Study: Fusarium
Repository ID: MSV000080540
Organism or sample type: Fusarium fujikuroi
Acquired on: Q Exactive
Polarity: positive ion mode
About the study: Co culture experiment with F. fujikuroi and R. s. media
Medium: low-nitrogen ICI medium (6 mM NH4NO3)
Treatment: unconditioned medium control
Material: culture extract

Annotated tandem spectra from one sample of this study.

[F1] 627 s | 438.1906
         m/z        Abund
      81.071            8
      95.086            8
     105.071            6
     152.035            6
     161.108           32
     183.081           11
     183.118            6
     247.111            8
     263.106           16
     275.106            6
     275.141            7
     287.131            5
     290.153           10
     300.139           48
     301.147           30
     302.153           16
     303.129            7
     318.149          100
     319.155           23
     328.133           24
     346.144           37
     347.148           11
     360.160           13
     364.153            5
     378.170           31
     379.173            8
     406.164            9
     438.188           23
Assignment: Likely formula C25H27NO6 ([M+H]+, ion C25H28NO6+). (p = 0.92).
Annotated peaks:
  438.188 precursor
  378.170 C23H24NO4+
  360.160 C23H22NO3+
  346.144 C22H20NO3+
  328.133 C22H18NO2+
  318.149 C21H20NO2+
  302.153 C21H20NO+
  301.147 C21H19NO+•
  300.139 C21H18NO+
  290.153 C20H20NO+
  275.106 C19H15O2+
  263.106 C18H15O2+
  247.111 C18H15O+
  183.118 C14H15+
  183.081 C13H11O+
  152.035 C7H6NO3+
  105.071 C8H9+
  95.086 C7H11+
  81.071 C6H9+

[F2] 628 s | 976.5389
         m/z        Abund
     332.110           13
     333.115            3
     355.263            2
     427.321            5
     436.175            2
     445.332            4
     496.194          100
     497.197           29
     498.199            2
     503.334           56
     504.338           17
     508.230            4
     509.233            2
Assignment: Unknown.

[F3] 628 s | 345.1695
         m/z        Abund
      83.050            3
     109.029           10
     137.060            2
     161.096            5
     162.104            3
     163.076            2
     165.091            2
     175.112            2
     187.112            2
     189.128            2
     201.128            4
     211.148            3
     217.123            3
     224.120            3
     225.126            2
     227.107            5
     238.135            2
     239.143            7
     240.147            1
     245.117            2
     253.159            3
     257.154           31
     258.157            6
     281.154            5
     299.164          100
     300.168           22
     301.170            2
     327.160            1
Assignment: Ion formula C20H25O5+; adduct and structure open. (p = 1.00).
Annotated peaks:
  299.164 C19H23O3+
  281.154 C19H21O2+
  257.154 C17H21O2+
  239.143 C17H19O+
  227.107 C15H15O2+
  201.128 C14H17O+
  161.096 C11H13O+
  109.029 C6H5O2+

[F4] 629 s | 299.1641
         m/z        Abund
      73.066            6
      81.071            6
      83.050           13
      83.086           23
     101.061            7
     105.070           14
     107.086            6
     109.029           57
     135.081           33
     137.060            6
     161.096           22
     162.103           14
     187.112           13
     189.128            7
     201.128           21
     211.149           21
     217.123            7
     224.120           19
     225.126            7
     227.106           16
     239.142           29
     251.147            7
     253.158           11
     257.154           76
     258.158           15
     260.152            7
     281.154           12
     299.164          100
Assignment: Ion formula C19H23O3+; adduct and structure open. (p = 1.00).
Annotated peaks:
  299.164 precursor
  281.154 C19H21O2+
  257.154 C17H21O2+
  253.158 C18H21O+
  227.106 C15H15O2+
  224.120 C16H16O+•
  217.123 C14H17O2+
  211.149 C16H19+
  201.128 C14H17O+
  189.128 C13H17O+
  187.112 C13H15O+
  161.096 C11H13O+
  137.060 C8H9O2+
  135.081 C9H11O+
  109.029 C6H5O2+
  107.086 C8H11+
  105.070 C8H9+
  101.061 C5H9O2+
  83.086 C6H11+
  83.050 C5H7O+
  81.071 C6H9+
  73.066 C4H9O+

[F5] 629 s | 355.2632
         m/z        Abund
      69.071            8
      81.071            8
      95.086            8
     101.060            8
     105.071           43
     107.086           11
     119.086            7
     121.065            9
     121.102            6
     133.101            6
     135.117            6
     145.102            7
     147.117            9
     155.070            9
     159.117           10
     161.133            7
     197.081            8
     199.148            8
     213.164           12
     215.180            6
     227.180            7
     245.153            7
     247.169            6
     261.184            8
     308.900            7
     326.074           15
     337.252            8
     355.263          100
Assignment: Ion formula C24H35O2+; adduct and structure open. Possibly formed in the source. (p = 1.00).
Annotated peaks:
  355.263 precursor
  337.252 C24H33O+
  261.184 C17H25O2+
  247.169 C16H23O2+
  245.153 C16H21O2+
  227.180 C17H23+
  215.180 C16H23+
  213.164 C16H21+
  199.148 C15H19+
  161.133 C12H17+
  159.117 C12H15+
  147.117 C11H15+
  145.102 C11H13+
  135.117 C10H15+
  133.101 C10H13+
  121.102 C9H13+
  121.065 C8H9O+
  119.086 C9H11+
  107.086 C8H11+
  105.071 C8H9+
  101.060 C5H9O2+
  95.086 C7H11+
  81.071 C6H9+
  69.071 C5H9+

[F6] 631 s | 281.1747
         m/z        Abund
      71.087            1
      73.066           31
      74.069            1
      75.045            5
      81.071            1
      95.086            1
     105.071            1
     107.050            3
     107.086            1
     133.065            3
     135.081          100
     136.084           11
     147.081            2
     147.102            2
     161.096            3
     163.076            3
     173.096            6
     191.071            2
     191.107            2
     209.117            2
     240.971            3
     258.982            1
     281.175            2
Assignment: Ion formula C16H25O4+; adduct and structure open. (p = 1.00).
Annotated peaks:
  281.175 precursor
  135.081 C9H11O+
  75.045 C3H7O2+
  73.066 C4H9O+

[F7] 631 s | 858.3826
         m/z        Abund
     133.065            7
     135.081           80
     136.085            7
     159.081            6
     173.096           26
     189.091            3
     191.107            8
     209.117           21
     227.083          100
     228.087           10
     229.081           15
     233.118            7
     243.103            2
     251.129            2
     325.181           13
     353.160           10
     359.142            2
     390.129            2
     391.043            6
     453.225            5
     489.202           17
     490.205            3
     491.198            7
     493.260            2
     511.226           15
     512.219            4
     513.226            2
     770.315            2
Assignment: No annotation.

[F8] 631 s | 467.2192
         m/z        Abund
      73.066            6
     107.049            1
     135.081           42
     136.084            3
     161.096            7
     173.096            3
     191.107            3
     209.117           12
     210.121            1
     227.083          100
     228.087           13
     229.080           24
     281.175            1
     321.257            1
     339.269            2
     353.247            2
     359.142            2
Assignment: Ion formula C25H36ClO6+; adduct and structure open. (p = 0.96).
Annotated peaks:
  227.083 C12H16ClO2+
  209.117 C12H17O3+
  161.096 C11H13O+
  135.081 C9H11O+
  73.066 C4H9O+

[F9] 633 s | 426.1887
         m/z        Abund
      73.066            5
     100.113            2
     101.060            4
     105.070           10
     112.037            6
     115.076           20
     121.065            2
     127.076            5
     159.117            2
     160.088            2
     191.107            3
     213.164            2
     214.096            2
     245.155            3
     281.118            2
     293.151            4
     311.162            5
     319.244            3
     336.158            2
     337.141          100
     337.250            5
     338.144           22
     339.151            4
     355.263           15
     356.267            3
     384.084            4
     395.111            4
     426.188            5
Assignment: Likely formula C22H29NO6 ([M+Na]+, ion C22H29NNaO6+). (p = 0.95).
Annotated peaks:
  426.188 precursor
  337.141 C19H22NaO4+
  311.162 C18H24NaO3+
  127.076 C7H11O2+
  115.076 C6H11O2+
  112.037 C3H7NNaO2+
  105.070 C8H9+
  73.066 C4H9O+

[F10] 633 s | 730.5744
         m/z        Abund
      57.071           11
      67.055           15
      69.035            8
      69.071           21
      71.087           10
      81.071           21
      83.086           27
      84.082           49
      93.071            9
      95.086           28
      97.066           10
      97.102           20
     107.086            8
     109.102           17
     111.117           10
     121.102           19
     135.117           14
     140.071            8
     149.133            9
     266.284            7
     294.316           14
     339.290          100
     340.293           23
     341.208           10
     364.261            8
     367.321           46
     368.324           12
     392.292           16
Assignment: Ion formula C41H81NO7P+; adduct and structure open. Class: Glycerophospholipids. (p = 1.00).
Annotated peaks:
  392.292 C20H43NO4P+
  367.321 C23H43O3+
  364.261 C18H39NO4P+
  339.290 C21H39O3+
  294.316 C20H40N+
  266.284 C18H36N+
  149.133 C11H17+
  140.071 C7H10NO2+
  135.117 C10H15+
  121.102 C9H13+
  111.117 C8H15+
  109.102 C8H13+
  107.086 C8H11+
  97.102 C7H13+
  97.066 C6H9O+
  95.086 C7H11+
  93.071 C7H9+
  84.082 C5H10N+
  83.086 C6H11+
  81.071 C6H9+
  71.087 C5H11+
  69.071 C5H9+
  69.035 C4H5O+
  67.055 C5H7+
  57.071 C4H9+

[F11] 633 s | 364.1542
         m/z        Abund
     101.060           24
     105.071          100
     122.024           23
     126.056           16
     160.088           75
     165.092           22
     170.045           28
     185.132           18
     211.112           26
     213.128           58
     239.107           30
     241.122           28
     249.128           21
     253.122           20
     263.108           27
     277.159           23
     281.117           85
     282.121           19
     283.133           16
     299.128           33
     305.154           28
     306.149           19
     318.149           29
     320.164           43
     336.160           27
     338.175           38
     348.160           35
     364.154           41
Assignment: Ion formula C22H22NO4+; adduct and structure open. (p = 0.98).
Annotated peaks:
  364.154 precursor
  336.160 C21H22NO3+
  320.164 C21H22NO2+
  318.149 C21H20NO2+
  306.149 C20H20NO2+
  305.154 C21H21O2+
  299.128 C18H19O4+
  283.133 C18H19O3+
  281.117 C18H17O3+
  277.159 C20H21O+
  263.108 C18H15O2+
  253.122 C17H17O2+
  249.128 C18H17O+
  241.122 C16H17O2+
  239.107 C16H15O2+
  213.128 C15H17O+
  211.112 C15H15O+
  185.132 C14H17+
  170.045 C7H8NO4+
  165.092 C10H13O2+
  160.088 C11H12O+•
  126.056 C6H8NO2+
  122.024 C6H4NO2+
  105.071 C8H9+
  101.060 C5H9O2+

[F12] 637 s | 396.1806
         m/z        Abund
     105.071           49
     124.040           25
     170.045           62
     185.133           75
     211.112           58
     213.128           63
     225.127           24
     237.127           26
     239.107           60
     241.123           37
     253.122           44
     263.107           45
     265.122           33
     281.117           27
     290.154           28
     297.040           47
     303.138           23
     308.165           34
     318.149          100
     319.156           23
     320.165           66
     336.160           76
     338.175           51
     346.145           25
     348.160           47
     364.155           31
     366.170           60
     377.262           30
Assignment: Ion formula C23H26NO5+; adduct and structure open. (p = 0.97).
Annotated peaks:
  366.170 C22H24NO4+
  364.155 C22H22NO4+
  348.160 C22H22NO3+
  346.145 C22H20NO3+
  338.175 C21H24NO3+
  336.160 C21H22NO3+
  320.165 C21H22NO2+
  318.149 C21H20NO2+
  308.165 C20H22NO2+
  303.138 C21H19O2+
  290.154 C20H20NO+
  281.117 C18H17O3+
  265.122 C18H17O2+
  263.107 C18H15O2+
  253.122 C17H17O2+
  241.123 C16H17O2+
  239.107 C16H15O2+
  237.127 C17H17O+
  225.127 C16H17O+
  213.128 C15H17O+
  211.112 C15H15O+
  185.133 C14H17+
  170.045 C7H8NO4+
  124.040 C6H6NO2+
  105.071 C8H9+

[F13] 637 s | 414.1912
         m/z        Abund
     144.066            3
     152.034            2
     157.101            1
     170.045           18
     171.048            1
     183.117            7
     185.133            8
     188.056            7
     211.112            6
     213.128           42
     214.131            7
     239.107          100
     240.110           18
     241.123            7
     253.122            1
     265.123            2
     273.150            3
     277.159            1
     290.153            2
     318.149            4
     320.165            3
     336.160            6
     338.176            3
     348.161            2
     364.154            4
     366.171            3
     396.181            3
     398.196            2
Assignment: Likely formula C23H27NO6 ([M+H]+, ion C23H28NO6+). (p = 0.95).
Annotated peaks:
  336.160 C21H22NO3+
  241.123 C16H17O2+
  239.107 C16H15O2+
  213.128 C15H17O+
  211.112 C15H15O+
  188.056 C7H10NO5+
  185.133 C14H17+
  183.117 C14H15+
  170.045 C7H8NO4+

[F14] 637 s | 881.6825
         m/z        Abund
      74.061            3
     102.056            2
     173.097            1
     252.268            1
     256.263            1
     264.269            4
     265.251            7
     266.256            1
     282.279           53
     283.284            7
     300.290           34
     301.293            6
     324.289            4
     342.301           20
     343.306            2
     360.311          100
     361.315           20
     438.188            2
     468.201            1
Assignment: No annotation.

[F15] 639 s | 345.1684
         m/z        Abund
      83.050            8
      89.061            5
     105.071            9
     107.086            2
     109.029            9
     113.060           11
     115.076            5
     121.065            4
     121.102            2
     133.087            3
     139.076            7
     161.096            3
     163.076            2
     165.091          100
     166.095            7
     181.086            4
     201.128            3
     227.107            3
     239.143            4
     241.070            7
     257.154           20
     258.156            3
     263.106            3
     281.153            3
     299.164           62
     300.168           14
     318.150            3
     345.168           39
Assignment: Likely formula C20H24O5 ([M+H]+, ion C20H25O5+). (p = 0.94).
Annotated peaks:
  345.168 precursor
  299.164 C19H23O3+
  257.154 C17H21O2+
  165.091 C10H13O2+
  139.076 C8H11O2+
  121.065 C8H9O+
  115.076 C6H11O2+
  113.060 C6H9O2+
  109.029 C6H5O2+
  105.071 C8H9+
  83.050 C5H7O+

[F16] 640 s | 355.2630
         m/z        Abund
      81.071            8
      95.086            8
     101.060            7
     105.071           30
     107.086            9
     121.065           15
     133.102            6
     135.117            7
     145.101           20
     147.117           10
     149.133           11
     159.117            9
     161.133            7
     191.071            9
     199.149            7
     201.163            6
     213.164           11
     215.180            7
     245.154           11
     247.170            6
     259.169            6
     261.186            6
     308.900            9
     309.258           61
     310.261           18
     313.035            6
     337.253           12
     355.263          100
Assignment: Ion formula C24H35O2+; adduct and structure open. Class: Steroids and steroid derivatives. (p = 1.00).
Annotated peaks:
  355.263 precursor
  337.253 C24H33O+
  309.258 C23H33+
  261.186 C17H25O2+
  259.169 C17H23O2+
  247.170 C16H23O2+
  245.154 C16H21O2+
  215.180 C16H23+
  213.164 C16H21+
  201.163 C15H21+
  199.149 C15H19+
  161.133 C12H17+
  159.117 C12H15+
  149.133 C11H17+
  147.117 C11H15+
  145.101 C11H13+
  135.117 C10H15+
  133.102 C10H13+
  121.065 C8H9O+
  107.086 C8H11+
  105.071 C8H9+
  101.060 C5H9O2+
  95.086 C7H11+
  81.071 C6H9+

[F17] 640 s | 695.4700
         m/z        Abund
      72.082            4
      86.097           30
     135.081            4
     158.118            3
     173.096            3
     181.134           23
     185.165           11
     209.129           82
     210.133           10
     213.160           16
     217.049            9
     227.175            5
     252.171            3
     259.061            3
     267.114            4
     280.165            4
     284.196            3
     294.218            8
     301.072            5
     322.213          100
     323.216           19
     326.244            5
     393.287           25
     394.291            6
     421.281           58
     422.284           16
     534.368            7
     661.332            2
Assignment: Unknown.

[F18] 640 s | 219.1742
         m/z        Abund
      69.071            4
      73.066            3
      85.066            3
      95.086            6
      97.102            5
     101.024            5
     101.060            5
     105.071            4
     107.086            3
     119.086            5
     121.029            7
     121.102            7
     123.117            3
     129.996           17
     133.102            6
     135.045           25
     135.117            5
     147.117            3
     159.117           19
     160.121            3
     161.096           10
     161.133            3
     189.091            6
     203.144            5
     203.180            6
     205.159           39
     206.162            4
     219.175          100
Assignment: Ion formula C15H23O+; adduct and structure open. (p = 1.00).
Annotated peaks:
  219.175 precursor
  205.159 C14H21O+
  203.144 C14H19O+
  161.133 C12H17+
  161.096 C11H13O+
  159.117 C12H15+
  147.117 C11H15+
  135.117 C10H15+
  133.102 C10H13+
  123.117 C9H15+
  121.102 C9H13+
  119.086 C9H11+
  107.086 C8H11+
  105.071 C8H9+
  97.102 C7H13+
  95.086 C7H11+
  85.066 C5H9O+
  73.066 C4H9O+
  69.071 C5H9+
Chance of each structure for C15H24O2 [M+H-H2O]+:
  2,6-di-tert-butyl-4-methoxyphenol, COc1cc(C(C)(C)C)c(O)c(C(C)(C)C)c1, p=0.12
  3,5-Di-tert-butyl-4-hydroxybenzyl alcohol, CC(C)(C)c1cc(CO)cc(C(C)(C)C)c1O, p=0.10
  other, p=0.78

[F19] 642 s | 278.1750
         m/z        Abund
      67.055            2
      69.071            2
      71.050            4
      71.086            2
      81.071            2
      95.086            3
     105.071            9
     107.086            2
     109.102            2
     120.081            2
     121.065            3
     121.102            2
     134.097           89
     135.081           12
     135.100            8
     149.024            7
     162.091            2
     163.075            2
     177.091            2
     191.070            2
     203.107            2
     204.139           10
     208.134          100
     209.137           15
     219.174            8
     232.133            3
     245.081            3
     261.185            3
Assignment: Likely formula C16H23NO3 ([M+H]+, ion C16H24NO3+). Class: Carboxylic acids and derivatives. (p = 0.97).
Annotated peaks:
  219.174 C15H23O+
  208.134 C12H18NO2+
  204.139 C13H18NO+
  149.024 C8H5O3+
  135.081 C9H11O+
  134.097 C9H12N+
  105.071 C8H9+

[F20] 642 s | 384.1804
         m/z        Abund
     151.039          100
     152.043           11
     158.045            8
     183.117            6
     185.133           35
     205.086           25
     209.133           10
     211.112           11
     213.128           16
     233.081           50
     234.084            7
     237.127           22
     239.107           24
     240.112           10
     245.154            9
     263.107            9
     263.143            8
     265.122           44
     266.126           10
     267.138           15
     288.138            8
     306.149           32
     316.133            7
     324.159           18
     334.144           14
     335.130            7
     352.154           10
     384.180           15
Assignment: Ion formula C22H26NO5+; adduct and structure open. (p = 0.97).
Annotated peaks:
  384.180 precursor
  352.154 C21H22NO4+
  335.130 C21H19O4+
  334.144 C21H20NO3+
  324.159 C20H22NO3+
  316.133 C21H18NO2+
  306.149 C20H20NO2+
  288.138 C20H18NO+
  267.138 C18H19O2+
  265.122 C18H17O2+
  263.143 C19H19O+
  263.107 C18H15O2+
  245.154 C16H21O2+
  239.107 C16H15O2+
  237.127 C17H17O+
  233.081 C13H13O4+
  213.128 C15H17O+
  211.112 C15H15O+
  209.133 C16H17+
  205.086 C12H13O3+
  185.133 C14H17+
  183.117 C14H15+
  158.045 C6H8NO4+
  151.039 C8H7O3+

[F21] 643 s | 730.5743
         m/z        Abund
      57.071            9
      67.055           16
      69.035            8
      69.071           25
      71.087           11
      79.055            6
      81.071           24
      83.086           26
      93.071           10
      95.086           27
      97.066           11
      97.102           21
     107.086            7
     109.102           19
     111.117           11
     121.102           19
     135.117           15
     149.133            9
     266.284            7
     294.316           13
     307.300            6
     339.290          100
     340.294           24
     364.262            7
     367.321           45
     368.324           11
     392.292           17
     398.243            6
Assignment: Ion formula C41H81NO7P+; adduct and structure open. Class: Glycerophospholipids. (p = 1.00).
Annotated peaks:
  392.292 C20H43NO4P+
  367.321 C23H43O3+
  364.262 C18H39NO4P+
  339.290 C21H39O3+
  307.300 C21H39O+
  294.316 C20H40N+
  266.284 C18H36N+
  149.133 C11H17+
  135.117 C10H15+
  121.102 C9H13+
  111.117 C8H15+
  109.102 C8H13+
  107.086 C8H11+
  97.102 C7H13+
  97.066 C6H9O+
  95.086 C7H11+
  93.071 C7H9+
  83.086 C6H11+
  81.071 C6H9+
  79.055 C6H7+
  71.087 C5H11+
  69.071 C5H9+
  69.035 C4H5O+
  67.055 C5H7+
  57.071 C4H9+

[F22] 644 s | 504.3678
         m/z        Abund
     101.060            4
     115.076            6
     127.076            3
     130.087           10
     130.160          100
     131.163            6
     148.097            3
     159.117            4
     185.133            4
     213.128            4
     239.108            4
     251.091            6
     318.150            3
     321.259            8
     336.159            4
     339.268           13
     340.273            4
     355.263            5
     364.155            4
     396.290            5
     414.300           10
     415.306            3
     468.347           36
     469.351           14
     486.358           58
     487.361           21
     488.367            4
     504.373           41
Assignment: Ion formula C30H50NO5+; adduct and structure open. (p = 1.00).
Annotated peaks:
  504.373 precursor
  486.358 C30H48NO4+
  468.347 C30H46NO3+
  414.300 C26H40NO3+
  355.263 C24H35O2+
  339.268 C24H35O+
  251.091 C13H15O5+
  213.128 C15H17O+
  185.133 C14H17+
  159.117 C12H15+
  130.160 C8H20N+
  130.087 C6H12NO2+
  115.076 C6H11O2+
  101.060 C5H9O2+
